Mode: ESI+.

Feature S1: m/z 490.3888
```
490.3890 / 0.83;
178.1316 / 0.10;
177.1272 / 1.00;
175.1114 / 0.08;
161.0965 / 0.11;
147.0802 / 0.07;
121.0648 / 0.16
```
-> Composition C30H52NO4+; not identified further. Confidence 0.96. Eluted at 11.2 min.
Peaks:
  490.3890: precursor
  177.1272: C12H17O+
  175.1114: C12H15O+
  161.0965: C11H13O+
  147.0802: C10H11O+
  121.0648: C8H9O+

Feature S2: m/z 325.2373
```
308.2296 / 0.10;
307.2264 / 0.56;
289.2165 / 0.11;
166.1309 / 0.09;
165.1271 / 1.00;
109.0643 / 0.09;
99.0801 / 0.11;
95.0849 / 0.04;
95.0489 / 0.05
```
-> Tentative composition C19H33O4+. Confidence 0.69. Eluted at 11.2 min.
Peaks:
  307.2264: C19H31O3+ (H2O lost)
  289.2165: C19H29O2+ (2 H2O lost)
  165.1271: C11H17O+
  109.0643: C7H9O+
  99.0801: C6H11O+
  95.0849: C7H11+
  95.0489: C6H7O+

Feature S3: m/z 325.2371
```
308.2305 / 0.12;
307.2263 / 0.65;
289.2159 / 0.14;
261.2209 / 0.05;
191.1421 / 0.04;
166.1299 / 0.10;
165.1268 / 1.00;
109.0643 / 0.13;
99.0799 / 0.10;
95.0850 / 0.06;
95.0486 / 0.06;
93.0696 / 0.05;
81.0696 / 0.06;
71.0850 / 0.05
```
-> Likely formula C19H32O4 ([M+H]+, ion C19H33O4+). Confidence 0.93. Eluted at 11.2 min.
Peaks:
  307.2263: C19H31O3+ (H2O lost)
  289.2159: C19H29O2+ (2 H2O lost)
  261.2209: C18H29O+ (CH2O2 + H2O lost)
  191.1421: C13H19O+
  165.1268: C11H17O+
  109.0643: C7H9O+
  99.0799: C6H11O+
  95.0850: C7H11+
  95.0486: C6H7O+
  93.0696: C7H9+
  81.0696: C6H9+
  71.0850: C5H11+

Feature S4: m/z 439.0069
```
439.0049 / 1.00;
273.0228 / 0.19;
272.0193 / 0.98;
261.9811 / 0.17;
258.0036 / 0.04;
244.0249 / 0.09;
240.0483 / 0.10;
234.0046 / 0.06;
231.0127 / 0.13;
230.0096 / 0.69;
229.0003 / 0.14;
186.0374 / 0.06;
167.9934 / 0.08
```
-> Unknown. Eluted at 11.3 min.

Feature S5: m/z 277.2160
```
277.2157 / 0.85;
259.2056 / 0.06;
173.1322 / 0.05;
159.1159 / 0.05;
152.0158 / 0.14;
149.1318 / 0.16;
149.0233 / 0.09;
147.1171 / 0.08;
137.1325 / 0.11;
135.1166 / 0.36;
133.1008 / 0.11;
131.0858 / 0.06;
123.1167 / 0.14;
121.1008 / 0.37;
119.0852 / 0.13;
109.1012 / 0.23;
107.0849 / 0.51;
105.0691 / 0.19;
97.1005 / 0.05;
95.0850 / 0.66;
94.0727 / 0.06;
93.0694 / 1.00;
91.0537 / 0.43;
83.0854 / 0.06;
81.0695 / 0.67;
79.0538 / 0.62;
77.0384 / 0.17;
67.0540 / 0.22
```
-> Composition C18H29O2+; not identified further. Confidence 1.00. Eluted at 11.2 min.
Peaks:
  277.2157: precursor
  259.2056: C18H27O+ (H2O lost)
  173.1322: C13H17+
  159.1159: C12H15+
  149.1318: C11H17+
  147.1171: C11H15+
  137.1325: C10H17+
  135.1166: C10H15+
  133.1008: C10H13+
  131.0858: C10H11+
  123.1167: C9H15+
  121.1008: C9H13+
  119.0852: C9H11+
  109.1012: C8H13+
  107.0849: C8H11+
  105.0691: C8H9+
  97.1005: C7H13+
  95.0850: C7H11+
  93.0694: C7H9+
  91.0537: C7H7+
  83.0854: C6H11+
  81.0695: C6H9+
  79.0538: C6H7+
  77.0384: C6H5+
  67.0540: C5H7+

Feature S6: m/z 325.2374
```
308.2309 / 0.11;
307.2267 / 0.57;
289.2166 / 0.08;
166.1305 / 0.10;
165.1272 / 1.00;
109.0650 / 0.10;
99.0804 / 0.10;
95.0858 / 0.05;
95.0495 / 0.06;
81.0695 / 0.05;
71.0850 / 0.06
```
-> Tentative composition C19H33O4+. Confidence 0.69. Eluted at 11.2 min.
Peaks:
  307.2267: C19H31O3+ (H2O lost)
  289.2166: C19H29O2+ (2 H2O lost)
  165.1272: C11H17O+
  109.0650: C7H9O+
  99.0804: C6H11O+
  95.0858: C7H11+
  95.0495: C6H7O+
  81.0695: C6H9+
  71.0850: C5H11+

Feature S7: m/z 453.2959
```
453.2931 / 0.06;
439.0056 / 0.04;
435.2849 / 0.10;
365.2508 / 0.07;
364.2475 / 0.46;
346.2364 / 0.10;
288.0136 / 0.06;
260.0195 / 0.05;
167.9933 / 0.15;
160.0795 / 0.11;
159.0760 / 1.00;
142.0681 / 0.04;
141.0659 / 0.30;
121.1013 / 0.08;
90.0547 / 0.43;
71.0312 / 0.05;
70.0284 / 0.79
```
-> Composition C24H41N2O6+; not identified further. Confidence 0.94. Eluted at 11.2 min.
Peaks:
  453.2931: precursor
  435.2849: C24H39N2O5+ (H2O lost)
  364.2475: C21H34NO4+ (C3H7NO2 lost)
  346.2364: C21H32NO3+
  159.0760: C6H11N2O3+
  141.0659: C6H9N2O2+
  121.1013: C9H13+
  90.0547: C3H8NO2+
  70.0284: C3H4NO+

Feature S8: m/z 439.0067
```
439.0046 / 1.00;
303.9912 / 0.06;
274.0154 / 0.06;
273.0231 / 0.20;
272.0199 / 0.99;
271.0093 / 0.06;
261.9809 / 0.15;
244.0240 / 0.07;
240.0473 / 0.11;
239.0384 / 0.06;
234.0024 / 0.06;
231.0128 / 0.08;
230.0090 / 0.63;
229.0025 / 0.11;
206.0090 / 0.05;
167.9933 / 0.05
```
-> No confident match or formula. Eluted at 11.2 min.

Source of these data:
Sample origin: Burkholderia cenocepacia
MS platform: impact II
Preparation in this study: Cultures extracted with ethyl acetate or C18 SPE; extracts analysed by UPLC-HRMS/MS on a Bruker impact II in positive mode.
Run details: extract: C18 SPE; strain: J2315; medium: M9 minimal medium; method: positive mode, impact II
Title: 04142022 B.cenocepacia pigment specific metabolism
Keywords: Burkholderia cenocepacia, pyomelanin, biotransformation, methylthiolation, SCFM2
